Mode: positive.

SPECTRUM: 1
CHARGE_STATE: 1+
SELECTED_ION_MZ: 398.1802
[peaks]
	173.0968, 10 C12H13O+
	189.0918, 10 C12H13O2+
	213.1272, 14 C15H17O+ (C4H11NO7 lost)
	215.1060, 12 C14H15O2+ (C5H13NO6 lost)
	225.1261, 10
	229.1219, 16 C15H17O2+ (C4H11NO6 lost)
	243.1375, 12 C16H19O2+ (C3H9NO6 lost)
	253.1227, 12 C17H17O2+ (C2H11NO6 lost)
	255.1377, 10 C17H19O2+ (C2H9NO6 lost)
	257.1177, 17 C16H17O3+ (C3H11NO5 lost)
	271.1329, 32 C17H19O3+ (C2H9NO5 lost)
	273.1486, 14 C17H21O3+ (C2H7NO5 lost)
	275.1278, 14 C16H19O4+ (C3H9NO4 lost)
	285.1121, 11 C17H17O4+ (C2H11NO4 lost)
	289.1436, 26 C17H21O4+ (C2H7NO4 lost)
	299.1280, 36 C18H19O4+ (CH9NO4 lost)
	303.1230, 21 C17H19O5+ (C2H9NO3 lost)
	317.1385, 59 C18H21O5+ (CH7NO3 lost)
	317.1748, 11
	321.1333, 14 C17H21O6+ (C2H7NO2 lost)
	327.1232, 17 C19H19O5+ (H9NO3 lost)
	327.1599, 10
	334.1343, 13
	335.1123, 13 C17H19O7+ (C2H9NO lost)
	335.1490, 40 C18H23O6+ (CH5NO2 lost)
	345.1333, 54 C19H21O6+ (2 H2O + NH3 lost)
	345.1705, 18
	362.1240, 11
	362.1667, 10
	363.1064, 14
	363.1439, 100 C19H23O7+ (H2O + NH3 lost)
	363.1810, 18
	380.1359, 10
	380.1776, 14
	381.1541, 62 C19H25O8+ (NH3 lost)
	398.1856, 29 C19H28NO8+ (precursor)
END
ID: Likely formula C19H24O8 ([M+NH4]+, ion C19H28NO8+). Confidence 0.97. tR 4.9 min.

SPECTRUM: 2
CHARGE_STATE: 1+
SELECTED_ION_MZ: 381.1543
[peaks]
	119.0856, 26 C9H11+
	145.1012, 27 C11H13+
	157.1012, 33 C12H13+
	159.1167, 33 C12H15+
	171.1165, 35 C13H15+
	173.0961, 33 C12H13O+
	185.1322, 28 C14H17+ (C5H8O8 lost)
	187.1115, 35 C13H15O+ (C6H10O7 lost)
	199.1118, 31 C14H15O+ (C5H10O7 lost)
	201.0913, 27 C13H13O2+ (C6H12O6 lost)
	201.1273, 27 C14H17O+ (C5H8O7 lost)
	203.1065, 30 C13H15O2+ (C6H10O6 lost)
	211.1118, 33 C15H15O+ (C4H10O7 lost)
	213.1271, 27 C15H17O+ (C4H8O7 lost)
	215.1066, 38 C14H15O2+ (C5H10O6 lost)
	225.1277, 28 C16H17O+ (C3H8O7 lost)
	227.1423, 27 C16H19O+ (C3H6O7 lost)
	229.1219, 50 C15H17O2+ (C4H8O6 lost)
	243.1379, 43 C16H19O2+ (C3H6O6 lost)
	253.1224, 37 C17H17O2+ (C2H8O6 lost)
	255.1378, 33 C17H19O2+ (C2H6O6 lost)
	257.1172, 46 C16H17O3+ (C3H8O5 lost)
	271.1329, 68 C17H19O3+ (C2H6O5 lost)
	273.1488, 32 C17H21O3+ (C2H4O5 lost)
	275.1277, 39 C16H19O4+ (C3H6O4 lost)
	289.1436, 50 C17H21O4+ (C2H4O4 lost)
	299.1278, 77 C18H19O4+ (CH6O4 lost)
	299.1643, 36
	303.1232, 39 C17H19O5+ (C2H6O3 lost)
	317.1385, 100 C18H21O5+ (CH2O2 + H2O lost)
	327.1224, 37 C19H19O5+ (3 H2O lost)
	335.1493, 51 C18H23O6+ (CH2O2 lost)
	345.1333, 75 C19H21O6+ (2 H2O lost)
	345.1702, 28
	363.1447, 93 C19H23O7+ (H2O lost)
	381.1544, 58 C19H25O8+ (precursor)
END
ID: Likely formula C19H24O8 ([M+H]+, ion C19H25O8+). Confidence 0.97. tR 5.0 min.

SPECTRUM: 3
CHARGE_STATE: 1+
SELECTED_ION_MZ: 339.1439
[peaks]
	119.0854, 32 C9H11+
	145.1010, 36 C11H13+ (C6H10O7 lost)
	157.1012, 33 C12H13+ (C5H10O7 lost)
	159.0803, 31 C11H11O+ (C6H12O6 lost)
	159.1169, 42 C12H15+ (C5H8O7 lost)
	161.0958, 34 C11H13O+ (C6H10O6 lost)
	171.1167, 37 C13H15+ (C4H8O7 lost)
	173.0960, 43 C12H13O+ (C5H10O6 lost)
	175.1114, 32 C12H15O+ (C5H8O6 lost)
	177.0910, 30 C11H13O2+ (C6H10O5 lost)
	185.1329, 27 C14H17+ (C3H6O7 lost)
	187.1117, 43 C13H15O+ (C4H8O6 lost)
	189.0908, 36 C12H13O2+ (C5H10O5 lost)
	191.1066, 28 C12H15O2+ (C5H8O5 lost)
	201.0909, 33 C13H13O2+ (C4H10O5 lost)
	201.1273, 35 C14H17O+ (C3H6O6 lost)
	203.1070, 26 C13H15O2+ (C4H8O5 lost)
	205.1220, 33 C13H17O2+ (C4H6O5 lost)
	213.1276, 28 C15H17O+ (C2H6O6 lost)
	215.1067, 54 C14H15O2+ (C3H8O5 lost)
	219.1014, 28 C13H15O3+ (C4H8O4 lost)
	229.1221, 69 C15H17O2+ (C2H6O5 lost)
	231.1375, 35 C15H19O2+ (C2H4O5 lost)
	233.1165, 42 C14H17O3+ (C3H6O4 lost)
	243.1019, 26 C15H15O3+ (C2H8O4 lost)
	247.1327, 48 C15H19O3+ (C2H4O4 lost)
	257.1173, 60 C16H17O3+ (CH6O4 lost)
	257.1536, 33
	261.1127, 44 C15H17O4+ (C2H6O3 lost)
	275.1278, 100 C16H19O4+ (CH2O2 + H2O lost)
	285.1120, 31 C17H17O4+ (3 H2O lost)
	293.1389, 60 C16H21O5+ (CH2O2 lost)
	303.1228, 72 C17H19O5+ (2 H2O lost)
	303.1593, 32
	321.1338, 90 C17H21O6+ (H2O lost)
	339.1447, 71 C17H23O7+ (precursor)
END
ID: Likely formula C17H22O7 ([M+H]+, ion C17H23O7+). Confidence 0.97. tR 4.9 min.

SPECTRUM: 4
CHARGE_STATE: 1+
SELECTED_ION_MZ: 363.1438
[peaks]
	119.0856, 19 C9H11+
	145.1012, 21 C11H13+
	157.1013, 20 C12H13+
	159.1170, 18 C12H15+
	171.1168, 27 C13H15+ (C6H8O7 lost)
	173.0963, 18 C12H13O+ (C7H10O6 lost)
	183.1167, 22 C14H15+ (C5H8O7 lost)
	197.0961, 20 C14H13O+ (C5H10O6 lost)
	197.1328, 21 C15H17+ (C4H6O7 lost)
	199.1120, 20 C14H15O+ (C5H8O6 lost)
	211.1120, 26 C15H15O+ (C4H8O6 lost)
	213.0917, 18 C14H13O2+ (C5H10O5 lost)
	213.1275, 21 C15H17O+ (C4H6O6 lost)
	225.1275, 26 C16H17O+ (C3H6O6 lost)
	229.1219, 28 C15H17O2+ (C4H6O5 lost)
	239.1066, 19 C16H15O2+ (C3H8O5 lost)
	241.1219, 19 C16H17O2+ (C3H6O5 lost)
	243.1383, 21 C16H19O2+ (C3H4O5 lost)
	253.1224, 25 C17H17O2+ (C2H6O5 lost)
	255.1380, 22 C17H19O2+ (C2H4O5 lost)
	257.1175, 29 C16H17O3+ (C3H6O4 lost)
	257.1531, 18 C17H21O2+ (C2H2O5 lost)
	271.1330, 41 C17H19O3+ (C2H4O4 lost)
	281.1173, 24 C18H17O3+ (CH6O4 lost)
	281.1533, 21
	285.1493, 19 C18H21O3+ (CH2O4 lost)
	299.1281, 54 C18H19O4+ (CH2O2 + H2O lost)
	299.1644, 42
	303.1230, 18 C17H19O5+ (C2H4O2 lost)
	317.1391, 56 C18H21O5+ (CH2O2 lost)
	317.1758, 30
	327.1230, 34 C19H19O5+ (2 H2O lost)
	327.1597, 32
	345.1343, 60 C19H21O6+ (H2O lost)
	345.1711, 52
	363.1443, 100 C19H23O7+ (precursor)
END
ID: The ion is C19H23O7+. Possibly formed in the source. Confidence 0.99. tR 5.1 min.

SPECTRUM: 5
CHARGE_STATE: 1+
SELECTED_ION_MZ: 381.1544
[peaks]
	157.1011, 36 C12H13+
	171.1167, 44 C13H15+
	173.0964, 44 C12H13O+
	175.0752, 36 C11H11O2+
	185.0959, 35 C13H13O+ (C6H12O7 lost)
	187.1118, 40 C13H15O+ (C6H10O7 lost)
	189.0912, 45 C12H13O2+ (C7H12O6 lost)
	199.1116, 36 C14H15O+ (C5H10O7 lost)
	203.1070, 47 C13H15O2+ (C6H10O6 lost)
	213.1280, 36 C15H17O+ (C4H8O7 lost)
	215.1066, 41 C14H15O2+ (C5H10O6 lost)
	217.1220, 43 C14H17O2+ (C5H8O6 lost)
	227.1068, 49 C15H15O2+ (C4H10O6 lost)
	229.1223, 44 C15H17O2+ (C4H8O6 lost)
	231.1022, 44 C14H15O3+ (C5H10O5 lost)
	231.1376, 40 C15H19O2+ (C4H6O6 lost)
	241.1226, 44 C16H17O2+ (C3H8O6 lost)
	245.1175, 52 C15H17O3+ (C4H8O5 lost)
	255.1380, 46 C17H19O2+ (C2H6O6 lost)
	259.0972, 35 C15H15O4+ (C4H10O4 lost)
	259.1328, 52 C16H19O3+ (C3H6O5 lost)
	273.1123, 50 C16H17O4+ (C3H8O4 lost)
	273.1483, 39 C17H21O3+ (C2H4O5 lost)
	283.1327, 41 C18H19O3+ (CH6O5 lost)
	287.1279, 39 C17H19O4+ (C2H6O4 lost)
	291.1234, 48 C16H19O5+ (C3H6O3 lost)
	301.1068, 64 C17H17O5+ (C2H8O3 lost)
	301.1435, 100 C18H21O4+ (CH4O4 lost)
	319.1175, 74 C17H19O6+ (C2H6O2 lost)
	319.1542, 86 C18H23O5+ (CH2O3 lost)
	329.1385, 53
	337.1285, 56 C17H21O7+ (C2H4O lost)
	347.1121, 39 C18H19O7+ (CH6O lost)
	347.1492, 79
	365.1226, 54 C18H21O8+ (CH4 lost)
	365.1608, 70
END
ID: Best ion formula, uncertain: C19H25O8+. Confidence 0.76. tR 4.9 min.

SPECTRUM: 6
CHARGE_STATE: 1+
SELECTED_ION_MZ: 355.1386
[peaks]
	145.1011, 36 C11H13+
	157.1011, 33 C12H13+ (C5H10O8 lost)
	159.1169, 42 C12H15+ (C5H8O8 lost)
	161.0958, 40 C11H13O+ (C6H10O7 lost)
	171.1170, 41 C13H15+ (C4H8O8 lost)
	173.0962, 36 C12H13O+ (C5H10O7 lost)
	175.1118, 35 C12H15O+ (C5H8O7 lost)
	177.0910, 33 C11H13O2+ (C6H10O6 lost)
	187.1120, 44 C13H15O+ (C4H8O7 lost)
	189.0909, 42 C12H13O2+ (C5H10O6 lost)
	191.1064, 34 C12H15O2+ (C5H8O6 lost)
	199.1119, 39 C14H15O+ (C3H8O7 lost)
	201.1271, 43 C14H17O+ (C3H6O7 lost)
	203.1065, 54 C13H15O2+ (C4H8O6 lost)
	217.1221, 60 C14H17O2+ (C3H6O6 lost)
	227.1068, 50 C15H15O2+ (C2H8O6 lost)
	229.1229, 33 C15H17O2+ (C2H6O6 lost)
	231.1015, 53 C14H15O3+ (C3H8O5 lost)
	231.1375, 37 C15H19O2+ (C2H4O6 lost)
	245.1171, 75 C15H17O3+ (C2H6O5 lost)
	245.1536, 34
	247.1320, 36 C15H19O3+ (C2H4O5 lost)
	249.1112, 42 C14H17O4+ (C3H6O4 lost)
	263.1262, 54
	273.1122, 81 C16H17O4+ (CH6O4 lost)
	273.1482, 55
	277.1074, 42 C15H17O5+ (C2H6O3 lost)
	291.1228, 100 C16H19O5+ (CH2O2 + H2O lost)
	291.1587, 45
	301.1071, 34 C17H17O5+ (3 H2O lost)
	301.1431, 39
	309.1321, 55
	319.1174, 61 C17H19O6+ (2 H2O lost)
	319.1540, 63
	337.1284, 89 C17H21O7+ (H2O lost)
	337.1647, 40
END
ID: Likely formula C17H22O8 ([M+H]+, ion C17H23O8+). Confidence 0.93. tR 5.0 min.

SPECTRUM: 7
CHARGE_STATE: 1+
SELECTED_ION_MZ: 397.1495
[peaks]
	109.0649, 37 C7H9O+
	157.1010, 35 C12H13+
	159.0805, 36 C11H11O+
	159.1168, 36 C12H15+
	173.0961, 41 C12H13O+
	199.1116, 36 C14H15O+ (C5H10O8 lost)
	203.1062, 36 C13H15O2+ (C6H10O7 lost)
	213.0917, 35 C14H13O2+ (C5H12O7 lost)
	215.1066, 37 C14H15O2+ (C5H10O7 lost)
	227.1077, 49 C15H15O2+ (C4H10O7 lost)
	229.1225, 43 C15H17O2+ (C4H8O7 lost)
	231.1013, 43 C14H15O3+ (C5H10O6 lost)
	241.1227, 56 C16H17O2+ (C3H8O7 lost)
	245.1172, 48 C15H17O3+ (C4H8O6 lost)
	259.1325, 44 C16H19O3+ (C3H6O6 lost)
	269.1174, 48 C17H17O3+ (C2H8O6 lost)
	271.1331, 45 C17H19O3+ (C2H6O6 lost)
	273.1122, 50 C16H17O4+ (C3H8O5 lost)
	287.1280, 88 C17H19O4+ (C2H6O5 lost)
	291.1230, 36 C16H19O5+ (C3H6O4 lost)
	301.1071, 46 C17H17O5+ (C2H8O4 lost)
	305.1389, 47 C17H21O5+ (C2H4O4 lost)
	315.1223, 92 C18H19O5+ (CH6O4 lost)
	315.1591, 60
	319.1181, 36 C17H19O6+ (C2H6O3 lost)
	333.1336, 100 C18H21O6+ (CH2O2 + H2O lost)
	333.1700, 34
	343.1169, 45 C19H19O6+ (3 H2O lost)
	343.1543, 44
	351.1441, 60 C18H23O7+ (CH2O2 lost)
	361.1281, 80 C19H21O7+ (2 H2O lost)
	361.1651, 56
	365.1325, 38
	379.1351, 80
	379.1772, 37
	397.1520, 49 C19H25O9+ (precursor)
END
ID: The ion is C19H25O9+. Confidence 1.00. tR 4.8 min.

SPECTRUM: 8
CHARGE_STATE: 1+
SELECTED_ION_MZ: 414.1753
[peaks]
	159.1174, 12 C12H15+
	187.1110, 12 C13H15O+
	203.1061, 13 C13H15O2+
	215.1065, 13 C14H15O2+ (C5H13NO7 lost)
	217.1214, 12 C14H17O2+ (C5H11NO7 lost)
	227.1071, 16 C15H15O2+ (C4H13NO7 lost)
	229.1223, 12 C15H17O2+ (C4H11NO7 lost)
	241.1224, 15 C16H17O2+ (C3H11NO7 lost)
	243.1377, 12 C16H19O2+ (C3H9NO7 lost)
	245.1156, 15
	259.1329, 14 C16H19O3+ (C3H9NO6 lost)
	269.1176, 19 C17H17O3+ (C2H11NO6 lost)
	271.1332, 17 C17H19O3+ (C2H9NO6 lost)
	273.1128, 16 C16H17O4+ (C3H11NO5 lost)
	287.1277, 34 C17H19O4+ (C2H9NO5 lost)
	289.1436, 12 C17H21O4+ (C2H7NO5 lost)
	291.1227, 12 C16H19O5+ (C3H9NO4 lost)
	297.1120, 16 C18H17O4+ (CH11NO5 lost)
	297.1487, 13
	301.1068, 13 C17H17O5+ (C2H11NO4 lost)
	305.1385, 22 C17H21O5+ (C2H7NO4 lost)
	315.1227, 43 C18H19O5+ (CH9NO4 lost)
	315.1592, 28
	319.1176, 22 C17H19O6+ (C2H9NO3 lost)
	333.1331, 59 C18H21O6+ (CH7NO3 lost)
	333.1700, 19
	337.1282, 18 C17H21O7+ (C2H7NO2 lost)
	343.1175, 17 C19H19O6+ (H9NO3 lost)
	343.1539, 22
	351.1439, 53 C18H23O7+ (CH5NO2 lost)
	361.1279, 56 C19H21O7+ (2 H2O + NH3 lost)
	361.1655, 39
	379.1385, 100 C19H23O8+ (H2O + NH3 lost)
	379.1769, 35
	397.1469, 45
	414.1699, 18
END
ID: Likely formula C19H24O9 ([M+NH4]+, ion C19H28NO9+). Confidence 0.97. tR 4.8 min.

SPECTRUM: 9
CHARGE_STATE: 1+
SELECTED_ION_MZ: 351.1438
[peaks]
	119.0856, 23 C9H11+
	145.1011, 29 C11H13+
	157.1012, 35 C12H13+ (C6H10O7 lost)
	159.0806, 24 C11H11O+ (C7H12O6 lost)
	159.1168, 30 C12H15+ (C6H8O7 lost)
	161.0958, 22 C11H13O+ (C7H10O6 lost)
	171.1169, 34 C13H15+ (C5H8O7 lost)
	173.0962, 32 C12H13O+ (C6H10O6 lost)
	185.0961, 27 C13H13O+ (C5H10O6 lost)
	185.1323, 26 C14H17+ (C4H6O7 lost)
	187.1118, 24 C13H15O+ (C5H8O6 lost)
	197.1327, 22 C15H17+ (C3H6O7 lost)
	199.1117, 37 C14H15O+ (C4H8O6 lost)
	201.1275, 26 C14H17O+ (C4H6O6 lost)
	203.1064, 29 C13H15O2+ (C5H8O5 lost)
	213.1275, 35 C15H17O+ (C3H6O6 lost)
	215.1068, 25 C14H15O2+ (C4H8O5 lost)
	217.1221, 37 C14H17O2+ (C4H6O5 lost)
	227.1063, 37 C15H15O2+ (C3H8O5 lost)
	231.1012, 26 C14H15O3+ (C4H8O4 lost)
	241.1223, 51 C16H17O2+ (C2H6O5 lost)
	243.1378, 34 C16H19O2+ (C2H4O5 lost)
	245.1171, 43 C15H17O3+ (C3H6O4 lost)
	259.1330, 51 C16H19O3+ (C2H4O4 lost)
	269.1175, 49 C17H17O3+ (CH6O4 lost)
	269.1534, 29
	273.1130, 27 C16H17O4+ (C2H6O3 lost)
	287.1281, 89 C17H19O4+ (CH2O2 + H2O lost)
	287.1639, 30
	291.1238, 26
	305.1389, 64 C17H21O5+ (CH2O2 lost)
	315.1230, 57 C18H19O5+ (2 H2O lost)
	315.1596, 33
	333.1344, 91 C18H21O6+ (H2O lost)
	333.1721, 38
	351.1453, 100 C18H23O7+ (precursor)
END
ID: The ion is C18H23O7+. Confidence 1.00. tR 4.9 min.

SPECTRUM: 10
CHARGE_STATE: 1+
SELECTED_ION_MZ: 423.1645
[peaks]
	109.0648, 38 C7H9O+
	119.0854, 36 C9H11+
	157.1012, 38 C12H13+
	159.0807, 33 C11H11O+
	171.1168, 36 C13H15+
	173.0958, 39 C12H13O+
	199.1115, 35 C14H15O+
	201.0911, 35 C13H13O2+
	211.1117, 39 C15H15O+
	225.1275, 41 C16H17O+ (C5H10O8 lost)
	227.1067, 38 C15H15O2+ (C6H12O7 lost)
	229.1230, 33 C15H17O2+ (C6H10O7 lost)
	241.1225, 43 C16H17O2+ (C5H10O7 lost)
	253.1234, 46
	255.1378, 34 C17H19O2+ (C4H8O7 lost)
	267.1384, 47 C18H19O2+ (C3H8O7 lost)
	269.1176, 33 C17H17O3+ (C4H10O6 lost)
	271.1330, 55 C17H19O3+ (C4H8O6 lost)
	285.1122, 35 C17H17O4+ (C4H10O5 lost)
	285.1492, 34 C18H21O3+ (C3H6O6 lost)
	295.1330, 51 C19H19O3+ (C2H8O6 lost)
	297.1489, 42 C19H21O3+ (C2H6O6 lost)
	299.1279, 55 C18H19O4+ (C3H8O5 lost)
	313.1437, 73 C19H21O4+ (C2H6O5 lost)
	327.1234, 36 C19H19O5+ (C2H8O4 lost)
	331.1549, 37 C19H23O5+ (C2H4O4 lost)
	341.1390, 75 C20H21O5+ (CH6O4 lost)
	341.1758, 39
	345.1339, 38 C19H21O6+ (C2H6O3 lost)
	359.1495, 100 C20H23O6+ (CH2O2 + H2O lost)
	363.1431, 33 C19H23O7+ (C2H4O2 lost)
	369.1321, 43 C21H21O6+ (3 H2O lost)
	377.1616, 60
	387.1437, 80 C21H23O7+ (2 H2O lost)
	405.1563, 96
	423.1673, 99 C21H27O9+ (precursor)
END
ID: Likely formula C21H26O9 ([M+H]+, ion C21H27O9+). Confidence 0.94. tR 4.9 min.

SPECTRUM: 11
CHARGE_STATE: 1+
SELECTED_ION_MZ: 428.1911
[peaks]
	109.0651, 16 C7H9O+
	157.1009, 15 C12H13+
	173.0959, 17 C12H13O+
	215.1065, 19 C14H15O2+
	227.1064, 16 C15H15O2+
	229.1215, 18 C15H17O2+ (C5H13NO7 lost)
	241.1225, 24
	245.1172, 16 C15H17O3+ (C5H13NO6 lost)
	257.1532, 15 C17H21O2+ (C3H9NO7 lost)
	269.1177, 17 C17H17O3+ (C3H13NO6 lost)
	271.1324, 15 C17H19O3+ (C3H11NO6 lost)
	273.1120, 16
	283.1334, 29 C18H19O3+ (C2H11NO6 lost)
	285.1485, 17 C18H21O3+ (C2H9NO6 lost)
	287.1277, 31 C17H19O4+ (C3H11NO5 lost)
	301.1071, 16 C17H17O5+ (C3H13NO4 lost)
	301.1430, 33 C18H21O4+ (C2H9NO5 lost)
	305.1386, 20 C17H21O5+ (C3H9NO4 lost)
	311.1275, 26 C19H19O4+ (CH11NO5 lost)
	315.1228, 26 C18H19O5+ (C2H11NO4 lost)
	319.1170, 16 C17H19O6+ (C3H11NO3 lost)
	319.1542, 20 C18H23O5+ (C2H7NO4 lost)
	329.1383, 58 C19H21O5+ (CH9NO4 lost)
	333.1330, 31 C18H21O6+ (C2H9NO3 lost)
	347.1115, 20 C18H19O7+ (C2H11NO2 lost)
	347.1492, 70 C19H23O6+ (CH7NO3 lost)
	351.1436, 19 C18H23O7+ (C2H7NO2 lost)
	357.1325, 30 C20H21O6+ (H9NO3 lost)
	357.1706, 18
	365.1216, 18
	365.1599, 41 C19H25O7+ (CH5NO2 lost)
	375.1440, 72 C20H23O7+ (2 H2O + NH3 lost)
	375.1815, 19
	393.1151, 29
	393.1544, 100 C20H25O8+ (H2O + NH3 lost)
	411.1691, 46
END
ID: Likely formula C20H26O9 ([M+NH4]+, ion C20H30NO9+). Confidence 0.97. tR 5.0 min.

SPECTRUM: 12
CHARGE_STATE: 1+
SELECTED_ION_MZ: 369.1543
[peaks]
	109.0649, 33 C7H9O+
	119.0852, 32 C9H11+
	145.1010, 32 C11H13+
	157.1010, 35 C12H13+
	159.1167, 33 C12H15+
	171.1171, 30 C13H15+ (C5H10O8 lost)
	173.0961, 44 C12H13O+ (C6H12O7 lost)
	175.1119, 30 C12H15O+ (C6H10O7 lost)
	177.0910, 31 C11H13O2+ (C7H12O6 lost)
	187.1120, 31 C13H15O+ (C5H10O7 lost)
	189.0910, 34 C12H13O2+ (C6H12O6 lost)
	191.1072, 30 C12H15O2+ (C6H10O6 lost)
	199.1116, 44 C14H15O+ (C4H10O7 lost)
	203.1068, 42 C13H15O2+ (C5H10O6 lost)
	213.1268, 32 C15H17O+ (C3H8O7 lost)
	217.1223, 49 C14H17O2+ (C4H8O6 lost)
	227.1064, 38 C15H15O2+ (C3H10O6 lost)
	231.1379, 42 C15H19O2+ (C3H6O6 lost)
	241.1228, 58 C16H17O2+ (C2H8O6 lost)
	243.1381, 33 C16H19O2+ (C2H6O6 lost)
	245.1172, 57 C15H17O3+ (C3H8O5 lost)
	259.1329, 76 C16H19O3+ (C2H6O5 lost)
	263.1275, 33 C15H19O4+ (C3H6O4 lost)
	269.1170, 41 C17H17O3+ (CH8O5 lost)
	273.1124, 42 C16H17O4+ (C2H8O4 lost)
	277.1436, 39 C16H21O4+ (C2H4O4 lost)
	287.1279, 100 C17H19O4+ (CH6O4 lost)
	291.1229, 37 C16H19O5+ (C2H6O3 lost)
	305.1023, 31 C16H17O6+ (C2H8O2 lost)
	305.1386, 100 C17H21O5+ (CH2O2 + H2O lost)
	315.1229, 45 C18H19O5+ (3 H2O lost)
	323.1498, 53 C17H23O6+ (CH2O2 lost)
	333.1338, 79 C18H21O6+ (2 H2O lost)
	334.1347, 32
	351.1446, 99 C18H23O7+ (H2O lost)
	351.2235, 36
END
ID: The ion is C18H25O8+. Confidence 1.00. tR 4.8 min.

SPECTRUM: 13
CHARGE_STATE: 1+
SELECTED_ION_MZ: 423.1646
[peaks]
	135.0803, 34 C9H11O+
	157.1011, 37 C12H13+
	171.1169, 35 C13H15+
	173.0959, 34 C12H13O+
	185.0957, 34 C13H13O+
	199.1125, 37 C14H15O+
	201.0907, 34 C13H13O2+
	211.1121, 40 C15H15O+
	215.1062, 40 C14H15O2+
	225.1279, 36 C16H17O+ (C5H10O8 lost)
	227.1071, 42 C15H15O2+ (C6H12O7 lost)
	229.1218, 34 C15H17O2+ (C6H10O7 lost)
	241.1227, 43 C16H17O2+ (C5H10O7 lost)
	253.1230, 43 C17H17O2+ (C4H10O7 lost)
	255.1380, 34 C17H19O2+ (C4H8O7 lost)
	269.1524, 45
	271.1332, 49 C17H19O3+ (C4H8O6 lost)
	285.1151, 39
	285.1491, 36 C18H21O3+ (C3H6O6 lost)
	295.1329, 51 C19H19O3+ (C2H8O6 lost)
	297.1480, 36 C19H21O3+ (C2H6O6 lost)
	299.1282, 54 C18H19O4+ (C3H8O5 lost)
	313.1436, 77 C19H21O4+ (C2H6O5 lost)
	317.1383, 34 C18H21O5+ (C3H6O4 lost)
	323.1276, 33 C20H19O4+ (CH8O5 lost)
	327.1230, 33 C19H19O5+ (C2H8O4 lost)
	331.1542, 43 C19H23O5+ (C2H4O4 lost)
	341.1383, 82 C20H21O5+ (CH6O4 lost)
	341.1753, 35
	345.1340, 38 C19H21O6+ (C2H6O3 lost)
	359.1493, 96 C20H23O6+ (CH2O2 + H2O lost)
	369.1301, 39
	377.1604, 55 C20H25O7+ (CH2O2 lost)
	387.1415, 86
	405.1535, 83 C21H25O8+ (H2O lost)
	423.1674, 100 C21H27O9+ (precursor)
END
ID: Likely formula C21H26O9 ([M+H]+, ion C21H27O9+). Class: Prenol lipids. Confidence 0.95. tR 5.0 min.

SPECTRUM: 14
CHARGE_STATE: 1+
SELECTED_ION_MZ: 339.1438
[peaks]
	109.0648, 28 C7H9O+
	119.0854, 27 C9H11+
	133.1012, 27 C10H13+
	145.1012, 31 C11H13+ (C6H10O7 lost)
	157.1012, 32 C12H13+ (C5H10O7 lost)
	159.1168, 40 C12H15+ (C5H8O7 lost)
	161.0962, 29 C11H13O+ (C6H10O6 lost)
	171.1168, 27 C13H15+ (C4H8O7 lost)
	173.0963, 37 C12H13O+ (C5H10O6 lost)
	173.1325, 30 C13H17+ (C4H6O7 lost)
	175.1116, 26 C12H15O+ (C5H8O6 lost)
	177.0908, 27 C11H13O2+ (C6H10O5 lost)
	185.1323, 27 C14H17+ (C3H6O7 lost)
	187.1115, 40 C13H15O+ (C4H8O6 lost)
	191.1068, 28 C12H15O2+ (C5H8O5 lost)
	201.0908, 32 C13H13O2+ (C4H10O5 lost)
	201.1274, 37 C14H17O+ (C3H6O6 lost)
	205.1222, 32 C13H17O2+ (C4H6O5 lost)
	213.1282, 27 C15H17O+ (C2H6O6 lost)
	215.1071, 44 C14H15O2+ (C3H8O5 lost)
	217.1218, 27 C14H17O2+ (C3H6O5 lost)
	229.1225, 61 C15H17O2+ (C2H6O5 lost)
	231.1383, 35 C15H19O2+ (C2H4O5 lost)
	233.1168, 43 C14H17O3+ (C3H6O4 lost)
	247.1328, 48 C15H19O3+ (C2H4O4 lost)
	257.1173, 53 C16H17O3+ (CH6O4 lost)
	257.1537, 30
	261.1120, 38 C15H17O4+ (C2H6O3 lost)
	275.1280, 100 C16H19O4+ (CH2O2 + H2O lost)
	275.1635, 30
	293.1390, 60 C16H21O5+ (CH2O2 lost)
	303.1228, 69 C17H19O5+ (2 H2O lost)
	303.1590, 36
	321.1337, 75 C17H21O6+ (H2O lost)
	321.1704, 31
	339.1445, 64 C17H23O7+ (precursor)
END
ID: Likely formula C17H22O7 ([M+H]+, ion C17H23O7+). Confidence 0.97. tR 5.1 min.

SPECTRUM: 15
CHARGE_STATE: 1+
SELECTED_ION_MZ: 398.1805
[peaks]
	189.0915, 11 C12H13O2+
	215.1062, 13 C14H15O2+ (C5H13NO6 lost)
	229.1224, 14 C15H17O2+ (C4H11NO6 lost)
	243.1019, 11
	243.1382, 17 C16H19O2+ (C3H9NO6 lost)
	253.1230, 14 C17H17O2+ (C2H11NO6 lost)
	255.1380, 15 C17H19O2+ (C2H9NO6 lost)
	257.1171, 19 C16H17O3+ (C3H11NO5 lost)
	271.1332, 28 C17H19O3+ (C2H9NO5 lost)
	273.1487, 18 C17H21O3+ (C2H7NO5 lost)
	275.1281, 15 C16H19O4+ (C3H9NO4 lost)
	285.1127, 14 C17H17O4+ (C2H11NO4 lost)
	289.1435, 24 C17H21O4+ (C2H7NO4 lost)
	299.1279, 39 C18H19O4+ (CH9NO4 lost)
	299.1637, 15
	303.1226, 15 C17H19O5+ (C2H9NO3 lost)
	317.1019, 15 C17H17O6+ (C2H11NO2 lost)
	317.1385, 64 C18H21O5+ (CH7NO3 lost)
	317.1749, 15
	327.1226, 18 C19H19O5+ (H9NO3 lost)
	327.1593, 14
	334.1329, 12
	335.1122, 15 C17H19O7+ (C2H9NO lost)
	335.1490, 42 C18H23O6+ (CH5NO2 lost)
	345.1332, 55 C19H21O6+ (2 H2O + NH3 lost)
	345.1706, 24
	362.1226, 13
	362.1671, 13
	363.1064, 17
	363.1443, 100 C19H23O7+ (H2O + NH3 lost)
	363.1810, 18
	380.1376, 15
	380.1786, 16
	381.1159, 16
	381.1550, 67 C19H25O8+ (NH3 lost)
	398.1812, 26 C19H28NO8+ (precursor)
END
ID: Likely formula C19H24O8 ([M+NH4]+, ion C19H28NO8+). Confidence 0.96. tR 4.8 min.

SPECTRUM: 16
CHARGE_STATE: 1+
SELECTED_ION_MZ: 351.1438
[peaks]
	109.0648, 28 C7H9O+
	145.1011, 28 C11H13+
	157.1013, 35 C12H13+ (C6H10O7 lost)
	159.1169, 26 C12H15+ (C6H8O7 lost)
	161.0960, 25 C11H13O+ (C7H10O6 lost)
	171.1168, 42 C13H15+ (C5H8O7 lost)
	173.0961, 35 C12H13O+ (C6H10O6 lost)
	185.0959, 26 C13H13O+ (C5H10O6 lost)
	185.1328, 26 C14H17+ (C4H6O7 lost)
	187.1114, 31 C13H15O+ (C5H8O6 lost)
	199.1115, 39 C14H15O+ (C4H8O6 lost)
	201.0912, 25 C13H13O2+ (C5H10O5 lost)
	203.1062, 27 C13H15O2+ (C5H8O5 lost)
	213.1275, 31 C15H17O+ (C3H6O6 lost)
	215.1071, 25 C14H15O2+ (C4H8O5 lost)
	217.1224, 38 C14H17O2+ (C4H6O5 lost)
	227.1072, 35 C15H15O2+ (C3H8O5 lost)
	229.1219, 25 C15H17O2+ (C3H6O5 lost)
	231.1016, 24 C14H15O3+ (C4H8O4 lost)
	231.1379, 29 C15H19O2+ (C3H4O5 lost)
	241.1223, 61 C16H17O2+ (C2H6O5 lost)
	243.1380, 32 C16H19O2+ (C2H4O5 lost)
	245.1170, 44 C15H17O3+ (C3H6O4 lost)
	259.1326, 60 C16H19O3+ (C2H4O4 lost)
	269.1172, 43 C17H17O3+ (CH6O4 lost)
	269.1535, 26
	273.1129, 25 C16H17O4+ (C2H6O3 lost)
	287.1282, 94 C17H19O4+ (CH2O2 + H2O lost)
	287.1639, 31
	291.1248, 23
	305.1390, 74 C17H21O5+ (CH2O2 lost)
	315.1230, 51 C18H19O5+ (2 H2O lost)
	315.1592, 39
	333.1343, 90 C18H21O6+ (H2O lost)
	333.1710, 45
	351.1452, 100 C18H23O7+ (precursor)
END
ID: The ion is C18H23O7+. Confidence 1.00. tR 5.0 min.

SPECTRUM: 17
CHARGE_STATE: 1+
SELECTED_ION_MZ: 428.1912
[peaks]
	163.0753, 14 C10H11O2+
	173.0961, 13 C12H13O+
	199.1115, 15 C14H15O+
	203.1060, 14 C13H15O2+
	213.1274, 14 C15H17O+
	227.1080, 14
	241.1237, 17
	245.1171, 17 C15H17O3+ (C5H13NO6 lost)
	255.1385, 15 C17H19O2+ (C3H11NO7 lost)
	259.1326, 16 C16H19O3+ (C4H11NO6 lost)
	269.1171, 16 C17H17O3+ (C3H13NO6 lost)
	283.1334, 22 C18H19O3+ (C2H11NO6 lost)
	285.1495, 15 C18H21O3+ (C2H9NO6 lost)
	287.1277, 27 C17H19O4+ (C3H11NO5 lost)
	301.1070, 13 C17H17O5+ (C3H13NO4 lost)
	301.1436, 37 C18H21O4+ (C2H9NO5 lost)
	305.1381, 20 C17H21O5+ (C3H9NO4 lost)
	311.1281, 21 C19H19O4+ (CH11NO5 lost)
	315.1231, 21 C18H19O5+ (C2H11NO4 lost)
	319.1541, 19 C18H23O5+ (C2H7NO4 lost)
	329.1382, 48 C19H21O5+ (CH9NO4 lost)
	329.1754, 17
	331.1541, 13 C19H23O5+ (CH7NO4 lost)
	333.1334, 25 C18H21O6+ (C2H9NO3 lost)
	347.1120, 17 C18H19O7+ (C2H11NO2 lost)
	347.1492, 66 C19H23O6+ (CH7NO3 lost)
	351.1443, 21 C18H23O7+ (C2H7NO2 lost)
	357.1326, 26 C20H21O6+ (H9NO3 lost)
	357.1676, 16
	365.1221, 17 C18H21O8+ (C2H9NO lost)
	365.1601, 37 C19H25O7+ (CH5NO2 lost)
	375.1439, 69 C20H23O7+ (2 H2O + NH3 lost)
	375.1820, 18
	393.1157, 18
	393.1554, 100 C20H25O8+ (H2O + NH3 lost)
	411.1684, 43
END
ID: Likely formula C20H26O9 ([M+NH4]+, ion C20H30NO9+). Confidence 0.96. tR 5.1 min.

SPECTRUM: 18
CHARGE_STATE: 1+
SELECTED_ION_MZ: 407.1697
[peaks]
	119.0856, 22 C9H11+
	145.1008, 24 C11H13+
	157.1014, 24 C12H13+
	171.1167, 24 C13H15+
	173.0962, 22 C12H13O+
	189.0902, 22 C12H13O2+
	197.1323, 26 C15H17+
	199.1118, 25 C14H15O+
	213.1274, 23 C15H17O+ (C6H10O7 lost)
	215.1065, 22 C14H15O2+ (C7H12O6 lost)
	227.1075, 25 C15H15O2+ (C6H12O6 lost)
	237.1282, 26 C17H17O+ (C4H10O7 lost)
	239.1433, 23 C17H19O+ (C4H8O7 lost)
	241.1228, 27 C16H17O2+ (C5H10O6 lost)
	253.1237, 22
	255.1019, 22 C16H15O3+ (C5H12O5 lost)
	255.1383, 35 C17H19O2+ (C4H8O6 lost)
	269.1174, 29 C17H17O3+ (C4H10O5 lost)
	269.1526, 28 C18H21O2+ (C3H6O6 lost)
	279.1381, 23 C19H19O2+ (C2H8O6 lost)
	281.1536, 23 C19H21O2+ (C2H6O6 lost)
	283.1331, 36 C18H19O3+ (C3H8O5 lost)
	297.1485, 49 C19H21O3+ (C2H6O5 lost)
	301.1436, 31 C18H21O4+ (C3H6O4 lost)
	315.1224, 25 C18H19O5+ (C3H8O3 lost)
	315.1599, 46 C19H23O4+ (C2H4O4 lost)
	325.1433, 62 C20H21O4+ (CH6O4 lost)
	329.1385, 31 C19H21O5+ (C2H6O3 lost)
	343.1172, 30 C19H19O6+ (C2H8O2 lost)
	343.1545, 83 C20H23O5+ (CH2O2 + H2O lost)
	361.1266, 27
	361.1652, 34 C20H25O6+ (CH2O2 lost)
	371.1475, 60
	371.1924, 24
	389.1606, 83 C21H25O7+ (H2O lost)
	407.1723, 100 C21H27O8+ (precursor)
END
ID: Likely formula C21H26O8 ([M+H]+, ion C21H27O8+). Confidence 0.86. tR 5.1 min.

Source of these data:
Source given for the study: environmental samples
Mass spectrometer: Q Exactive
Latitude and longitude as deposited: 18.50 N, 108.50 W
Extract: solid phase extraction (PPL), methanol
Material: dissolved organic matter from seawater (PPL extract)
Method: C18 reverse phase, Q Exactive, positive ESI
Dataset: Lab ETNP 2017 and 2018
Repository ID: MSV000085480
